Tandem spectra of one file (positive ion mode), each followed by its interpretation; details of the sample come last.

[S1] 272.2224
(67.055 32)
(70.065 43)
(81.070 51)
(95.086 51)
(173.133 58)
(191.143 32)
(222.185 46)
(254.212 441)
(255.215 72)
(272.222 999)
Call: Likely formula C15H29NO3 ([M+H]+, ion C15H30NO3+). Estimated probability 0.96. Retention time: 171 s.
Chance of each structure for C15H29NO3 [M+H]+: 40% COC(=O)CCCCCCCC1CCC(O)C(C)N1 | 60% something else
Fragment ions: 67.055 C5H7+ | 70.065 C4H8N+ | 81.070 C6H9+ | 95.086 C7H11+ | 173.133 C13H17+ (C2H13NO3 lost) | 191.143 C13H19O+ (C2H11NO2 lost) | 222.185 C14H24NO+ (CH6O2 lost) | 254.212 C15H28NO2+ (H2O lost) | 272.222 precursor

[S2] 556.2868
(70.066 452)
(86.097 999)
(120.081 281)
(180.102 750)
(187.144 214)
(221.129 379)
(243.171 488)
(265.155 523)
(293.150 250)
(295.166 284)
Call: Likely formula C26H41N3O10 ([M+H]+, ion C26H42N3O10+). Class: Carboxylic acids and derivatives. Estimated probability 0.95. Retention time: 172 s.
Chance of each structure for C26H41N3O10 [M+H]+: 17% COC(=O)C(Cc1ccccc1)NC(=O)C(CC(C)C)NC(=O)C(NCC(=O)C(O)C(O)C(O)CO)C(C)O (in silico) | 83% something else
Fragment ions: 70.066 C4H8N+ | 86.097 C5H12N+ | 120.081 C8H10N+ | 180.102 C10H14NO2+ | 187.144 C9H19N2O2+ | 221.129 C12H17N2O2+ | 243.171 C12H23N2O3+ | 265.155 C14H21N2O3+ | 293.150 C15H21N2O4+ | 295.166 C15H23N2O4+

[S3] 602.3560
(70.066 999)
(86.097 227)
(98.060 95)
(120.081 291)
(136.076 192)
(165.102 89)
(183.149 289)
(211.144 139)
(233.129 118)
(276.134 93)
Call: Likely formula C31H47N5O7 ([M+H]+, ion C31H48N5O7+). Class: Polypeptides. Estimated probability 0.93. Retention time: 173 s.
Fragment ions: 70.066 C4H8N+ | 86.097 C5H12N+ | 98.060 C5H8NO+ | 120.081 C8H10N+ | 136.076 C8H10NO+ | 165.102 C9H13N2O+ | 183.149 C10H19N2O+ | 211.144 C11H19N2O2+ | 233.129 C13H17N2O2+ | 276.134 C14H18N3O3+

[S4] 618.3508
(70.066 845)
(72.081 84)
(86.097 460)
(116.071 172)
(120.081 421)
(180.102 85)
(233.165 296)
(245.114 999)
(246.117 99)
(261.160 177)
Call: Ion formula C31H48N5O8+; adduct and structure open. Class: Polypeptides. Estimated probability 1.00. Retention time: 174 s.
Fragment ions: 70.066 C4H8N+ | 72.081 C4H10N+ | 86.097 C5H12N+ | 116.071 C5H10NO2+ | 120.081 C8H10N+ | 180.102 C10H14NO2+ | 233.165 C14H21N2O+ | 245.114 C10H17N2O5+ | 261.160 C15H21N2O2+

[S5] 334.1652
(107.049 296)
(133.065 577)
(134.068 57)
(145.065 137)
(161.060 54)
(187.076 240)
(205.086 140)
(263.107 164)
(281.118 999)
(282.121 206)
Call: Likely formula C18H20O5 ([M+NH4]+, ion C18H24NO5+). Estimated probability 0.98. Retention time: 174 s.
Fragment ions: 107.049 C7H7O+ | 133.065 C9H9O+ | 145.065 C10H9O+ | 161.060 C10H9O2+ | 187.076 C12H11O2+ | 205.086 C12H13O3+ | 263.107 C18H15O2+ (H9NO3 lost) | 281.118 C18H17O3+ (2 H2O + NH3 lost)

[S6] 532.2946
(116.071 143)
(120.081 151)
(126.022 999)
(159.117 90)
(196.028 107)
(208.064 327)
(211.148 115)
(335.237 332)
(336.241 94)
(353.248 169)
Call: Likely formula C26H45NO8S ([M+H]+, ion C26H46NO8S+). Class: Steroids and steroid derivatives. Estimated probability 0.95. Retention time: 174 s.
Chance of each structure for C26H45NO8S [M+H]+: 4% CC(CCC(=O)NCCS(=O)(=O)O)C1CCC2(O)C3C(O)CC4CC(O)CC(O)C4(C)C3CCC12C | 3% CC(CCC(=O)NCCS(=O)(=O)O)C1CCC2C3C(O)C(O)C4CC(O)CCC4(C)C3CC(O)C12C (in silico) | 3% CC(CCC(=O)NCCS(=O)(=O)O)C1C(O)CC2C3C(O)C(O)C4CC(O)CCC4(C)C3CCC21C (in silico) | 90% something else
Fragment ions: 116.071 C5H10NO2+ | 120.081 C8H10N+ | 126.022 C2H8NO3S+ | 159.117 C12H15+ | 196.028 C5H10NO5S+ | 208.064 C7H14NO4S+ | 211.148 C16H19+ | 335.237 C24H31O+ | 353.248 C24H33O2+

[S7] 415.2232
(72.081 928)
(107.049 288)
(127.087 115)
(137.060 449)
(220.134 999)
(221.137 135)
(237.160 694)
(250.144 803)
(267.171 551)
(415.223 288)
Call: Likely formula C23H30N2O5 ([M+H]+, ion C23H31N2O5+). Estimated probability 1.00. Retention time: 175 s.
Chance of each structure for C23H30N2O5 [M+H]+: 21% COc1cc(CCC(=O)NCCCCNC(=O)CCc2ccc(O)cc2)ccc1O (in silico) | 79% something else
Fragment ions: 72.081 C4H10N+ | 107.049 C7H7O+ | 127.087 C6H11N2O+ | 137.060 C8H9O2+ | 220.134 C13H18NO2+ | 237.160 C13H21N2O2+ | 250.144 C14H20NO3+ | 267.171 C14H23N2O3+ | 415.223 precursor

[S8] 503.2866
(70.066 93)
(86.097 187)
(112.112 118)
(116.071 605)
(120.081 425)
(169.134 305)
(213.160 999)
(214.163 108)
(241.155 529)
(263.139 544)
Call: Ion formula C26H39N4O6+; adduct and structure open. Estimated probability 0.96. Retention time: 176 s.
Fragment ions: 70.066 C4H8N+ | 86.097 C5H12N+ | 112.112 C7H14N+ | 116.071 C5H10NO2+ | 120.081 C8H10N+ | 169.134 C9H17N2O+ | 213.160 C11H21N2O2+ | 241.155 C12H21N2O3+ | 263.139 C14H19N2O3+

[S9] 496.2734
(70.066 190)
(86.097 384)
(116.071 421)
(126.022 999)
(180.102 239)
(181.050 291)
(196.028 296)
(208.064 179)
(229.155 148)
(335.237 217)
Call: Ion formula C26H42NO6S+; adduct and structure open. Class: Steroids and steroid derivatives. Estimated probability 0.99. Retention time: 176 s.
Fragment ions: 70.066 C4H8N+ | 86.097 C5H12N+ | 116.071 C5H10NO2+ | 126.022 C2H8NO3S+ | 180.102 C10H14NO2+ | 181.050 C9H9O4+ | 196.028 C5H10NO5S+ | 208.064 C7H14NO4S+ | 335.237 C24H31O+

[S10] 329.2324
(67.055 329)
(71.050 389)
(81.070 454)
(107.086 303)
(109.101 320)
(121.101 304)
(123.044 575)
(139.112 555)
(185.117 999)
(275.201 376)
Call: Ion formula C18H33O5+; adduct and structure open. Estimated probability 0.94. Retention time: 178 s.
Fragment ions: 67.055 C5H7+ | 71.050 C4H7O+ | 81.070 C6H9+ | 107.086 C8H11+ | 109.101 C8H13+ | 123.044 C7H7O2+ | 139.112 C9H15O+ | 185.117 C10H17O3+ | 275.201 C18H27O2+ (3 H2O lost)

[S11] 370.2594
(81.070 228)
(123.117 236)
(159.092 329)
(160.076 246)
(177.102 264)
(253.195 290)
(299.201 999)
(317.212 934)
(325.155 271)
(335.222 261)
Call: Ion formula C20H36NO5+; adduct and structure open. Estimated probability 1.00. Retention time: 180 s.
Fragment ions: 81.070 C6H9+ | 123.117 C9H15+ | 160.076 C10H10NO+ | 253.195 C19H25+ | 299.201 C20H27O2+ (H9NO3 lost) | 317.212 C20H29O3+ (2 H2O + NH3 lost) | 335.222 C20H31O4+ (H2O + NH3 lost)

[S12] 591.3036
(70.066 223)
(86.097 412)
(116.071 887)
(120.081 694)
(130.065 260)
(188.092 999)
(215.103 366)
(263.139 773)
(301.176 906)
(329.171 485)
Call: Likely formula C29H42N4O9 ([M+H]+, ion C29H43N4O9+). Class: Carboxylic acids and derivatives. Estimated probability 0.92. Retention time: 181 s.
Fragment ions: 70.066 C4H8N+ | 86.097 C5H12N+ | 116.071 C5H10NO2+ | 120.081 C8H10N+ | 130.065 C9H8N+ | 188.092 C8H14NO4+ | 215.103 C9H15N2O4+ | 263.139 C14H19N2O3+ | 301.176 C14H25N2O5+ | 329.171 C15H25N2O6+

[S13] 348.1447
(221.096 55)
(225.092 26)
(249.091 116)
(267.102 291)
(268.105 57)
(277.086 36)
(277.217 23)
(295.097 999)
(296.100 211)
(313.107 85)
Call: Ion formula C18H22NO6+; adduct and structure open. Estimated probability 1.00. Retention time: 182 s.
Fragment ions: 221.096 C16H13O+ | 249.091 C17H13O2+ (CH9NO4 lost) | 267.102 C17H15O3+ (CH7NO3 lost) | 295.097 C18H15O4+ (2 H2O + NH3 lost) | 313.107 C18H17O5+ (H2O + NH3 lost)

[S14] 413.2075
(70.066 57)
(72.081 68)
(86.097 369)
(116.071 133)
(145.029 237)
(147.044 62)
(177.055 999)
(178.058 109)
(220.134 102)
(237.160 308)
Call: Likely formula C23H28N2O5 ([M+H]+, ion C23H29N2O5+). Class: Cinnamic acids and derivatives. Estimated probability 0.96. Retention time: 185 s.
Chance of each structure for C23H28N2O5 [M+H]+: 15% COc1cc(C=CC(=O)NCCCCNC(=O)CCc2ccc(O)cc2)ccc1O (in silico) | 85% something else
Fragment ions: 70.066 C4H8N+ | 72.081 C4H10N+ | 86.097 C5H12N+ | 116.071 C5H10NO2+ | 145.029 C9H5O2+ | 147.044 C9H7O2+ | 177.055 C10H9O3+ | 220.134 C13H18NO2+ | 237.160 C13H21N2O2+

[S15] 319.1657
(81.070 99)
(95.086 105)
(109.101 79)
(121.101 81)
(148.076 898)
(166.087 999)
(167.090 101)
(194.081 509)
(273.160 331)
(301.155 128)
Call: Likely formula C17H22N2O4 ([M+H]+, ion C17H23N2O4+). Estimated probability 0.90. Retention time: 185 s.
Fragment ions: 81.070 C6H9+ | 95.086 C7H11+ | 109.101 C8H13+ | 148.076 C9H10NO+ | 166.087 C9H12NO2+ | 194.081 C10H12NO3+ | 273.160 C16H21N2O2+ (CH2O2 lost) | 301.155 C17H21N2O3+ (H2O lost)

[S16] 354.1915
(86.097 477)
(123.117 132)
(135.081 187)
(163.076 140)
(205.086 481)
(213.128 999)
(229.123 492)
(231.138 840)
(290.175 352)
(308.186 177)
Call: Ion formula C18H28NO6+; adduct and structure open. Estimated probability 0.98. Retention time: 186 s.
Chance of each structure for C18H27NO6 [M+H]+: 11% CCC(C)C(NC(=O)CC1CCC(=O)C1CC=CCC(=O)O)C(=O)O | 89% something else
Fragment ions: 86.097 C5H12N+ | 123.117 C9H15+ | 135.081 C9H11O+ | 163.076 C10H11O2+ | 205.086 C12H13O3+ | 213.128 C15H17O+ | 229.123 C15H17O2+ | 231.138 C15H19O2+ | 290.175 C17H24NO3+ (CH2O2 + H2O lost) | 308.186 C17H26NO4+ (CH2O2 lost)

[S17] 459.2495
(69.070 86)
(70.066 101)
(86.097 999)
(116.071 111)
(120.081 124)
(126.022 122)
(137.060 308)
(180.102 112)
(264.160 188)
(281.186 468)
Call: Likely formula C25H34N2O6 ([M+H]+, ion C25H35N2O6+). Class: Phenols. Estimated probability 0.94. Retention time: 186 s.
Chance of each structure for C25H34N2O6 [M+H]+: 16% COc1cc(CCC(=O)NCCCCCNC(=O)CCc2ccc(O)c(OC)c2)ccc1O (in silico) | 4% COc1ccc(CCC(=O)NCCCCCNC(=O)CCc2ccc(OC)c(O)c2)cc1O (in silico) | 80% something else
Fragment ions: 69.070 C5H9+ | 70.066 C4H8N+ | 86.097 C5H12N+ | 116.071 C5H10NO2+ | 120.081 C8H10N+ | 137.060 C8H9O2+ | 180.102 C10H14NO2+ | 264.160 C15H22NO3+ | 281.186 C15H25N2O3+

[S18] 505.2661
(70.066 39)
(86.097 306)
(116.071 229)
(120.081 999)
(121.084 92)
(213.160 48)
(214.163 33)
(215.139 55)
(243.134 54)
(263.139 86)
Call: Ion formula C25H37N4O7+; adduct and structure open. Class: Carboxylic acids and derivatives. Estimated probability 1.00. Retention time: 187 s.
Fragment ions: 86.097 C5H12N+ | 116.071 C5H10NO2+ | 120.081 C8H10N+ | 213.160 C11H21N2O2+ | 215.139 C10H19N2O3+ | 243.134 C11H19N2O4+ | 263.139 C14H19N2O3+

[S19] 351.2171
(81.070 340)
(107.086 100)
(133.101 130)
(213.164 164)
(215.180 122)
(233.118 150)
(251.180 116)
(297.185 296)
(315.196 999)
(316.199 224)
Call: Ion formula C20H31O5+; adduct and structure open. Estimated probability 1.00. Retention time: 187 s.
Fragment ions: 81.070 C6H9+ | 107.086 C8H11+ | 133.101 C10H13+ | 213.164 C16H21+ | 215.180 C16H23+ | 233.118 C14H17O3+ | 251.180 C19H23+ | 297.185 C20H25O2+ (3 H2O lost) | 315.196 C20H27O3+ (2 H2O lost)

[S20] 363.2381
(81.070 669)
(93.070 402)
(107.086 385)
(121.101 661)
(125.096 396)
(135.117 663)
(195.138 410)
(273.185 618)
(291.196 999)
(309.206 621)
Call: Likely formula C18H34O7 ([M+H]+, ion C18H35O7+). Estimated probability 0.96. Retention time: 187 s.
Fragment ions: 81.070 C6H9+ | 93.070 C7H9+ | 107.086 C8H11+ | 125.096 C8H13O+ | 135.117 C10H15+ | 195.138 C12H19O2+ | 273.185 C18H25O2+ (H10O5 lost) | 291.196 C18H27O3+ (H8O4 lost) | 309.206 C18H29O4+ (3 H2O lost)

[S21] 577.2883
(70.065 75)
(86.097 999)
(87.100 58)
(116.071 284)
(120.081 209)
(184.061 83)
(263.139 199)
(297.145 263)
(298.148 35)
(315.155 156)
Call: Likely formula C28H40N4O9 ([M+H]+, ion C28H41N4O9+). Class: Carboxylic acids and derivatives. Estimated probability 0.99. Retention time: 189 s.
Chance of each structure for C28H40N4O9 [M+H]+: 17% CCC(C)C(NC(=O)C(NC(=O)CCC(=O)O)C(C)O)C(=O)NC(Cc1ccccc1)C(=O)N1CCCC1C(=O)O (in silico) | 83% something else
Fragment ions: 70.065 C4H8N+ | 86.097 C5H12N+ | 116.071 C5H10NO2+ | 120.081 C8H10N+ | 184.061 C8H10NO4+ | 263.139 C14H19N2O3+ | 297.145 C14H21N2O5+ | 315.155 C14H23N2O6+

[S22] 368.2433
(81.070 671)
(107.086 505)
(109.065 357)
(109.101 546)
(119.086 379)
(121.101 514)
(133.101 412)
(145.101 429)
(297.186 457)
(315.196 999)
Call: Ion formula C20H34NO5+; adduct and structure open. Estimated probability 1.00. Retention time: 191 s.
Fragment ions: 81.070 C6H9+ | 107.086 C8H11+ | 109.065 C7H9O+ | 109.101 C8H13+ | 119.086 C9H11+ | 133.101 C10H13+ | 145.101 C11H13+ | 297.186 C20H25O2+ (H9NO3 lost) | 315.196 C20H27O3+ (2 H2O + NH3 lost)

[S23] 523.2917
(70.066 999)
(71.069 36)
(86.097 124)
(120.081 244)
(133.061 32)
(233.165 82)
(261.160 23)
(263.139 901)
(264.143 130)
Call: Ion formula C29H39N4O5+; adduct and structure open. Estimated probability 0.99. Retention time: 192 s.
Fragment ions: 70.066 C4H8N+ | 86.097 C5H12N+ | 120.081 C8H10N+ | 233.165 C14H21N2O+ | 263.139 C14H19N2O3+

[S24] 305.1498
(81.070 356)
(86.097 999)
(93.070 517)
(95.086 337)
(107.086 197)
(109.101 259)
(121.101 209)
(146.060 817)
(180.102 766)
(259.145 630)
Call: Likely formula C16H20N2O4 ([M+H]+, ion C16H21N2O4+). Class: Carboxylic acids and derivatives. Estimated probability 0.95. Retention time: 192 s.
Chance of each structure for C16H20N2O4 [M+H]+: 12% CCC(C)C(NC(=O)CC1C(=O)Nc2ccccc21)C(=O)O (in silico) | 88% something else
Fragment ions: 81.070 C6H9+ | 86.097 C5H12N+ | 93.070 C7H9+ | 95.086 C7H11+ | 107.086 C8H11+ | 109.101 C8H13+ | 146.060 C9H8NO+ | 180.102 C10H14NO2+ | 259.145 C15H19N2O2+ (CH2O2 lost)

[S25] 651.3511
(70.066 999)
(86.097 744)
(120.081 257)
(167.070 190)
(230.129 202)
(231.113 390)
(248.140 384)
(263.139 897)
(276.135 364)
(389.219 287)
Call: Likely formula C34H46N6O7 ([M+H]+, ion C34H47N6O7+). Class: Polypeptides. Estimated probability 0.99. Retention time: 193 s.
Fragment ions: 70.066 C4H8N+ | 86.097 C5H12N+ | 120.081 C8H10N+ | 167.070 C9H11O3+ | 230.129 C13H16N3O+ | 231.113 C13H15N2O2+ | 248.140 C13H18N3O2+ | 263.139 C14H19N2O3+ | 276.135 C14H18N3O3+ | 389.219 C20H29N4O4+

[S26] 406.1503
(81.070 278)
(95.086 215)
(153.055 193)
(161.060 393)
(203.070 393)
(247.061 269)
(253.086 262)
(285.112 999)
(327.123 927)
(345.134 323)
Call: Likely formula C20H20O8 ([M+NH4]+, ion C20H24NO8+). Estimated probability 0.99. Retention time: 194 s.
Chance of each structure for C20H20O8 [M+NH4]+: 26% COc1cc(C2OC(O)C3C(c4ccc(O)c(OC)c4)OC(=O)C23)ccc1O | 74% something else
Fragment ions: 81.070 C6H9+ | 95.086 C7H11+ | 153.055 C8H9O3+ | 161.060 C10H9O2+ | 203.070 C12H11O3+ | 247.061 C13H11O5+ | 253.086 C16H13O3+ | 285.112 C17H17O4+ | 327.123 C19H19O5+ (CH5NO3 lost) | 345.134 C19H21O6+ (CH3NO2 lost)

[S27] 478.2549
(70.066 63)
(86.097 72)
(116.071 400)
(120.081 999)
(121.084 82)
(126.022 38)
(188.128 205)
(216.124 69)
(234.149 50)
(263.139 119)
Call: Likely formula C24H35N3O7 ([M+H]+, ion C24H36N3O7+). Estimated probability 0.97. Retention time: 195 s.
Fragment ions: 70.066 C4H8N+ | 86.097 C5H12N+ | 116.071 C5H10NO2+ | 120.081 C8H10N+ | 188.128 C9H18NO3+ | 216.124 C10H18NO4+ | 234.149 C14H20NO2+ | 263.139 C14H19N2O3+

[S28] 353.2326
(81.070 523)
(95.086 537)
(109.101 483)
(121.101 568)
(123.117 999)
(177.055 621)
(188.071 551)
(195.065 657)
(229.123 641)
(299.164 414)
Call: Likely formula C20H32O5 ([M+H]+, ion C20H33O5+). Estimated probability 0.93. Retention time: 197 s.
Fragment ions: 81.070 C6H9+ | 95.086 C7H11+ | 109.101 C8H13+ | 123.117 C9H15+ | 177.055 C10H9O3+ | 195.065 C10H11O4+

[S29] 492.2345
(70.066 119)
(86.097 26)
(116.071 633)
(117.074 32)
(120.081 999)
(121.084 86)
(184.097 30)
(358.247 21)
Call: Ion formula C24H34N3O8+; adduct and structure open. Class: Carboxylic acids and derivatives. Estimated probability 0.99. Retention time: 198 s.
Fragment ions: 70.066 C4H8N+ | 116.071 C5H10NO2+ | 120.081 C8H10N+

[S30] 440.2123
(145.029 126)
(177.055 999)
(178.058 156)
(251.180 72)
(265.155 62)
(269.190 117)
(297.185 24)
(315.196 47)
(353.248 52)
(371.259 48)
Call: Unknown. Retention time: 199 s.

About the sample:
Organism: Mus musculus
Instrument: Q Exactive
Study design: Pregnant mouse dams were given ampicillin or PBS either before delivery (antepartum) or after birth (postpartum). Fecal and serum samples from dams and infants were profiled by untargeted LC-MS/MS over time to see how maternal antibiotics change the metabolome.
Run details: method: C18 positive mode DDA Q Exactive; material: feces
Project: Maternal Infant Mouse Antibiotics
